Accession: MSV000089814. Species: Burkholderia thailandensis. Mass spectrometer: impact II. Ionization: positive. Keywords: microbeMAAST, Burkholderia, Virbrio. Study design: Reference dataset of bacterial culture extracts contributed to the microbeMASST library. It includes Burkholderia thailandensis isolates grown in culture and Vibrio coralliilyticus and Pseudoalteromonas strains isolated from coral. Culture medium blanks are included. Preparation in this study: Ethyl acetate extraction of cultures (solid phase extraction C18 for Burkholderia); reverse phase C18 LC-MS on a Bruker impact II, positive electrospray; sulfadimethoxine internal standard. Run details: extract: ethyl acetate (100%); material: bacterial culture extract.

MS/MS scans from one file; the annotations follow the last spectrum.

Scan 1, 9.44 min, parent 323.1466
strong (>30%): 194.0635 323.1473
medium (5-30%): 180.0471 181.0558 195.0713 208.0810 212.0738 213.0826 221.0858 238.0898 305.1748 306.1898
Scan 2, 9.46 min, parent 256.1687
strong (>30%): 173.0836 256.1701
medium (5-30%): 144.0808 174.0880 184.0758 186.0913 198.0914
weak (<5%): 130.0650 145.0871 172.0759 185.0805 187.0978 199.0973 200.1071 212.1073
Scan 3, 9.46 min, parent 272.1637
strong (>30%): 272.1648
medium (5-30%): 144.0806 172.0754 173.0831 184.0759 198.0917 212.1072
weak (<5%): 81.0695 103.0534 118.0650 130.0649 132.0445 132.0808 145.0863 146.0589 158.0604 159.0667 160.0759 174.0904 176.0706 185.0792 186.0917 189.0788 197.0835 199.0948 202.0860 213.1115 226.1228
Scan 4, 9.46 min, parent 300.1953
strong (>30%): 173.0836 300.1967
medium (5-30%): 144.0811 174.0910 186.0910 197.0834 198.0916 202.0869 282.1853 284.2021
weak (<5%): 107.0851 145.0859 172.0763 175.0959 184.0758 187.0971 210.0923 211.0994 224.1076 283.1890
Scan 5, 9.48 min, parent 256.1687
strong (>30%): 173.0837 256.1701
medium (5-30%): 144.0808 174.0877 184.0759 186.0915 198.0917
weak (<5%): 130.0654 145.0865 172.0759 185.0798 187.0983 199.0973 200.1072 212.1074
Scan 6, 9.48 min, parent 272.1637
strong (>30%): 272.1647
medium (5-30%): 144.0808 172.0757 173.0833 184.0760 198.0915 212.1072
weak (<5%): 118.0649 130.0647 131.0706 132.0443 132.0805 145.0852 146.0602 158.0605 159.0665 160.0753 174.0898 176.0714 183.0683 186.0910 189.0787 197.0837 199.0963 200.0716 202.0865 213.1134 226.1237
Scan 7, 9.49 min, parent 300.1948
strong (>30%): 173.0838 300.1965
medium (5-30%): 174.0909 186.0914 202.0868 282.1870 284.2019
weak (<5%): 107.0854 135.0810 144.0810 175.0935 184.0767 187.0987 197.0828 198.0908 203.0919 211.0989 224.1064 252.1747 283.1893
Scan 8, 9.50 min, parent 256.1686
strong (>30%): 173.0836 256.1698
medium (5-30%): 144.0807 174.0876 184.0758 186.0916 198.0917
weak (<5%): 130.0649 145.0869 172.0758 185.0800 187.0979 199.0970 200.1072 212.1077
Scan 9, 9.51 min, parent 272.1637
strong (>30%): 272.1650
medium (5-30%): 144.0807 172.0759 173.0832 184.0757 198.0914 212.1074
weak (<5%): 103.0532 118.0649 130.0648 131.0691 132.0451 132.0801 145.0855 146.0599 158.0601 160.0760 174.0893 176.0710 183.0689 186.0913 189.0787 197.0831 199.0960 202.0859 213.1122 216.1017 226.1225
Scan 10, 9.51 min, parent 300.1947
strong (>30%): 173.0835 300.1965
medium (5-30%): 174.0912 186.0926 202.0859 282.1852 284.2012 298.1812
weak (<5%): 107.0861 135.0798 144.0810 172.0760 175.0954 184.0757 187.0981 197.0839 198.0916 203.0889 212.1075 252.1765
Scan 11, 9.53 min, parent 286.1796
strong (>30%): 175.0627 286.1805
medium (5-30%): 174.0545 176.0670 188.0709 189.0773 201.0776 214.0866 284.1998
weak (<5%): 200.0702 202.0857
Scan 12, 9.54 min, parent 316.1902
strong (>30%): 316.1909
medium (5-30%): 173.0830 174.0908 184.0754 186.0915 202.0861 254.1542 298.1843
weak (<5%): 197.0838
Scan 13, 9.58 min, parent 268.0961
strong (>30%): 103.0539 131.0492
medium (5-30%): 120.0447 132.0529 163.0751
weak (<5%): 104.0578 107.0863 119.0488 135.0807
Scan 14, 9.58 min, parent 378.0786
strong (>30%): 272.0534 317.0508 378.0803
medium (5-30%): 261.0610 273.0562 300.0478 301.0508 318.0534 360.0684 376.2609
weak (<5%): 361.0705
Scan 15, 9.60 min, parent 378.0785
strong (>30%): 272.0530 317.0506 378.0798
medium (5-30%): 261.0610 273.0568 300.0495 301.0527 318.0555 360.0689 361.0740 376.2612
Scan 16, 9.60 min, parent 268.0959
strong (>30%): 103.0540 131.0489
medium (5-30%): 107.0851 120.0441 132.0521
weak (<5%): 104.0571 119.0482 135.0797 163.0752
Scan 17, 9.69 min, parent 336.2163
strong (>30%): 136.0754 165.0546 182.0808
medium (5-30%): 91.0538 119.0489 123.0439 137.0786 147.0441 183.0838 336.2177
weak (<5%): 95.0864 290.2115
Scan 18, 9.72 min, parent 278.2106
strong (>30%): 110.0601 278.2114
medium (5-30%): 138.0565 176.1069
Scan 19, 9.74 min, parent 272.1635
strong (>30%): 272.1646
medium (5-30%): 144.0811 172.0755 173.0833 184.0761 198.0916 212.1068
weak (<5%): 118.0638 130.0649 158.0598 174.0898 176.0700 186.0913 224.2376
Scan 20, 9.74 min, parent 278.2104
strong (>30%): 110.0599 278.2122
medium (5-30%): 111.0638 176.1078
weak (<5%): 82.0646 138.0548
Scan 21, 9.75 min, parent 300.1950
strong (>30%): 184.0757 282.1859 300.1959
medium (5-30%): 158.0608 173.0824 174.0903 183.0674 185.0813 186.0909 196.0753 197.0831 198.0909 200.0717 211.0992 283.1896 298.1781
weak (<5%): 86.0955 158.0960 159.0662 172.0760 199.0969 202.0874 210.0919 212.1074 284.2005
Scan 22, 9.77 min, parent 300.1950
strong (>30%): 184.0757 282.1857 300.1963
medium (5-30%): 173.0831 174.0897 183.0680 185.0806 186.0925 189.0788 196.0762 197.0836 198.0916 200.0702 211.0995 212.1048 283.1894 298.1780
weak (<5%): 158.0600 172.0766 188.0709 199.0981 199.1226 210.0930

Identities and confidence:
1 (323.1466): Unassigned.
2 (256.1687): Ion formula C17H22NO+; adduct and structure open. Likely class: Quinolines and derivatives.
Peaks: 144.0808 = C10H10N+; 172.0759 = C11H10NO+; 173.0836 = C11H11NO+•; 184.0758 = C12H10NO+; 186.0913 = C12H12NO+; 198.0914 = C13H12NO+; 200.1071 = C13H14NO+; 212.1073 = C14H14NO+; 256.1701 = C17H22NO+ precursor
3 (272.1637): HMHQ-N-oxide:db, C17H21NO2, [M+H]+, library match (level 2). SMILES CCCCC=CCc1c(C)c(O)c2ccccc2[n+]1[O-].
Peaks: 81.0695 = C6H9+; 103.0534 = C8H7+; 118.0650 = C8H8N+; 130.0649 = C9H8N+; 132.0445 = C8H6NO+; 132.0808 = C9H10N+; 144.0806 = C10H10N+; 146.0589 = C9H8NO+; 158.0604 = C10H8NO+; 160.0759 = C10H10NO+; 172.0754 = C11H10NO+; 173.0831 = C11H11NO+•; 174.0904 = C11H12NO+; 176.0706 = C10H10NO2+; 184.0759 = C12H10NO+; 186.0917 = C12H12NO+; 197.0835 = C13H11NO+•; 198.0917 = C13H12NO+; 202.0860 = C12H12NO2+; 212.1072 = C14H14NO+; 226.1228 = C15H16NO+; 272.1648 = C17H22NO2+ precursor
4 (300.1953): C19H26NO2+; most likely C19H25NO2 as [M+H]+. No structure assigned. Likely class: Quinolines and derivatives.
Chance of each structure for C19H25NO2 [M+H]+: CCCCCCC=CCc1c(C)c(O)c2ccccc2[n+]1[O-], p=0.15; 2-[(E)-1-hydroxynon-2-enyl]-3-methyl-1H-quinolin-4-one, CCCCCCC=CC(O)c1[nH]c2ccccc2c(=O)c1C, p=0.06; CCCCCCC1OC1Cc1[nH]c2ccccc2c(=O)c1C (in silico), p=0.03; CCCCCCCC(=O)Cc1[nH]c2ccccc2c(=O)c1C (in silico), p=0.03; other, p=0.73
Peaks: 107.0851 = C8H11+; 144.0811 = C10H10N+; 172.0763 = C11H10NO+; 173.0836 = C11H11NO+•; 174.0910 = C11H12NO+; 184.0758 = C12H10NO+; 186.0910 = C12H12NO+; 197.0834 = C13H11NO+•; 198.0916 = C13H12NO+; 282.1853 = C19H24NO+; 300.1967 = C19H26NO2+ precursor
5 (256.1687): Ion formula C17H22NO+; adduct and structure open. Estimated probability 1.00.
Peaks: 130.0654 = C9H8N+; 144.0808 = C10H10N+; 172.0759 = C11H10NO+; 173.0837 = C11H11NO+•; 184.0759 = C12H10NO+; 186.0915 = C12H12NO+; 198.0917 = C13H12NO+; 200.1072 = C13H14NO+; 212.1074 = C14H14NO+; 256.1701 = C17H22NO+ precursor
6 (272.1637): Neutral formula C17H21NO2 ([M+H]+); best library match HMHQ-N-oxide:db, SMILES CCCCC=CCc1c(C)c(O)c2ccccc2[n+]1[O-].
Peaks: 118.0649 = C8H8N+; 130.0647 = C9H8N+; 132.0443 = C8H6NO+; 132.0805 = C9H10N+; 144.0808 = C10H10N+; 146.0602 = C9H8NO+; 158.0605 = C10H8NO+; 160.0753 = C10H10NO+; 172.0757 = C11H10NO+; 173.0833 = C11H11NO+•; 184.0760 = C12H10NO+; 186.0910 = C12H12NO+; 189.0787 = C11H11NO2+•; 197.0837 = C13H11NO+•; 198.0915 = C13H12NO+; 202.0865 = C12H12NO2+; 212.1072 = C14H14NO+; 272.1647 = C17H22NO2+ precursor
7 (300.1948): C19H26NO2+; most likely C19H25NO2 as [M+H]+. No structure assigned. Likely class: Quinolines and derivatives. Estimated probability 0.96.
Chance of each structure for C19H25NO2 [M+H]+: CCCCCCC=CCc1c(C)c(O)c2ccccc2[n+]1[O-], p=0.15; 2-[(E)-1-hydroxynon-2-enyl]-3-methyl-1H-quinolin-4-one, CCCCCCC=CC(O)c1[nH]c2ccccc2c(=O)c1C, p=0.06; CCCCCCC1OC1Cc1[nH]c2ccccc2c(=O)c1C (in silico), p=0.03; CCCCCCCC(=O)Cc1[nH]c2ccccc2c(=O)c1C (in silico), p=0.03; other, p=0.73
Peaks: 107.0854 = C8H11+; 135.0810 = C9H11O+; 144.0810 = C10H10N+; 173.0838 = C11H11NO+•; 174.0909 = C11H12NO+; 186.0914 = C12H12NO+; 197.0828 = C13H11NO+•; 198.0908 = C13H12NO+; 202.0868 = C12H12NO2+; 252.1747 = C18H22N+; 300.1965 = C19H26NO2+ precursor
8 (256.1686): Ion formula C17H22NO+; adduct and structure open.
Peaks: 144.0807 = C10H10N+; 172.0758 = C11H10NO+; 173.0836 = C11H11NO+•; 184.0758 = C12H10NO+; 186.0916 = C12H12NO+; 198.0917 = C13H12NO+; 200.1072 = C13H14NO+; 256.1698 = C17H22NO+ precursor
9 (272.1637): Level 2: HMHQ-N-oxide:db | C17H21NO2 | [M+H]+ | CCCCC=CCc1c(C)c(O)c2ccccc2[n+]1[O-].
Peaks: 103.0532 = C8H7+; 118.0649 = C8H8N+; 130.0648 = C9H8N+; 132.0451 = C8H6NO+; 132.0801 = C9H10N+; 144.0807 = C10H10N+; 146.0599 = C9H8NO+; 158.0601 = C10H8NO+; 160.0760 = C10H10NO+; 172.0759 = C11H10NO+; 173.0832 = C11H11NO+•; 176.0710 = C10H10NO2+; 184.0757 = C12H10NO+; 186.0913 = C12H12NO+; 189.0787 = C11H11NO2+•; 197.0831 = C13H11NO+•; 198.0914 = C13H12NO+; 202.0859 = C12H12NO2+; 212.1074 = C14H14NO+; 216.1017 = C13H14NO2+; 226.1225 = C15H16NO+; 272.1650 = C17H22NO2+ precursor
10 (300.1947): Level 3: related to the [M+H]+ ion of HMHQ, CCCCCCCc1nc2ccccc2c(O)c1C, with +C2H2O (+42.0106 Da). 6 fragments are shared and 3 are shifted. That gives C19H25NO2 ([M+H]+). The formula is firmer than the structure.
Peaks: 144.0810 = C10H10N+; 172.0760 = C11H10NO+; 173.0835 = C11H11NO+•; 174.0912 = C11H12NO+; 184.0757 = C12H10NO+; 202.0859 = C12H12NO2+; 300.1965 = C19H26NO2+ precursor
11 (286.1796): C18H24NO2+; most likely C18H23NO2 as [M+H]+. No structure assigned. Likely class: Quinolines and derivatives.
Peaks: 174.0545 = C10H8NO2+; 175.0627 = C10H9NO2+•; 188.0709 = C11H10NO2+; 200.0702 = C12H10NO2+; 202.0857 = C12H12NO2+; 214.0866 = C13H12NO2+; 286.1805 = C18H24NO2+ precursor
12 (316.1902): Best formula C19H25NO3 as [M+H]+; not identified further.
Peaks: 173.0830 = C11H11NO+•; 174.0908 = C11H12NO+; 184.0754 = C12H10NO+; 186.0915 = C12H12NO+; 197.0838 = C13H11NO+•; 202.0861 = C12H12NO2+; 254.1542 = C17H20NO+; 316.1909 = C19H26NO3+ precursor
13 (268.0961): Ion formula C16H14NO3+; adduct and structure open. Likely class: Cinnamic acids and derivatives. Estimated probability 0.99.
Peaks: 103.0539 = C8H7+; 119.0488 = C8H7O+; 120.0447 = C7H6NO+; 131.0492 = C9H7O+; 163.0751 = C10H11O2+
14 (378.0786): No confident match or formula.
15 (378.0785): Best formula C15H17NO9 as [M+Na]+; not identified further.
Peaks: 261.0610 = C10H13O8+; 272.0530 = C12H11NNaO5+; 300.0495 = C15H10NO6+; 317.0506 = C13H12NNaO7+•; 360.0689 = C15H15NNaO8+; 378.0798 = C15H17NNaO9+ precursor
16 (268.0959): Ion formula C16H14NO3+; adduct and structure open. Estimated probability 0.99.
Peaks: 103.0540 = C8H7+; 119.0482 = C8H7O+; 120.0441 = C7H6NO+; 131.0489 = C9H7O+; 163.0752 = C10H11O2+
17 (336.2163): Putatively C10:0 N-Acyl Tyrosine (C19H29NO4, [M+H]+): CCCCCCCCCC(=O)NC(Cc1ccc(O)cc1)C(=O)O.
Peaks: 91.0538 = C7H7+ benzyl/tropylium; 119.0489 = C8H7O+; 123.0439 = C7H7O2+; 136.0754 = C8H10NO+ tyrosine immonium; 147.0441 = C9H7O2+; 165.0546 = C9H9O3+; 182.0808 = C9H12NO3+; 290.2115 = C18H28NO2+; 336.2177 = C19H30NO4+ precursor
18 (278.2106): Ion formula C17H28NO2+; adduct and structure open.
Chance of each structure for C17H27NO2 [M+H]+: N-(4-hydroxyphenyl)undecanamide, CCCCCCCCCCC(=O)Nc1ccc(O)cc1, p=0.15; other, p=0.85
Peaks: 110.0601 = C6H8NO+; 176.1069 = C11H14NO+; 278.2114 = C17H28NO2+ precursor
19 (272.1635): C17H21NO2, [M+H]+: HMHQ-N-oxide:db or an isomer (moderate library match). CCCCC=CCc1c(C)c(O)c2ccccc2[n+]1[O-].
Peaks: 130.0649 = C9H8N+; 144.0811 = C10H10N+; 158.0598 = C10H8NO+; 172.0755 = C11H10NO+; 173.0833 = C11H11NO+•; 176.0700 = C10H10NO2+; 184.0761 = C12H10NO+; 186.0913 = C12H12NO+; 198.0916 = C13H12NO+; 212.1068 = C14H14NO+; 272.1646 = C17H22NO2+ precursor
20 (278.2104): Ion formula C17H28NO2+; adduct and structure open.
Chance of each structure for C17H27NO2 [M+H]+: N-(4-hydroxyphenyl)undecanamide, CCCCCCCCCCC(=O)Nc1ccc(O)cc1, p=0.15; other, p=0.85
Peaks: 110.0599 = C6H8NO+; 138.0548 = C7H8NO2+; 278.2122 = C17H28NO2+ precursor
21 (300.1950): No confident match or formula.
22 (300.1950): Precursor ion composition C19H26NO2+; no structure assigned.
Peaks: 158.0600 = C10H8NO+; 173.0831 = C11H11NO+•; 184.0757 = C12H10NO+; 189.0788 = C11H11NO2+•; 197.0836 = C13H11NO+•; 198.0916 = C13H12NO+; 200.0702 = C12H10NO2+; 211.0995 = C14H13NO+•; 282.1857 = C19H24NO+; 300.1963 = C19H26NO2+ precursor
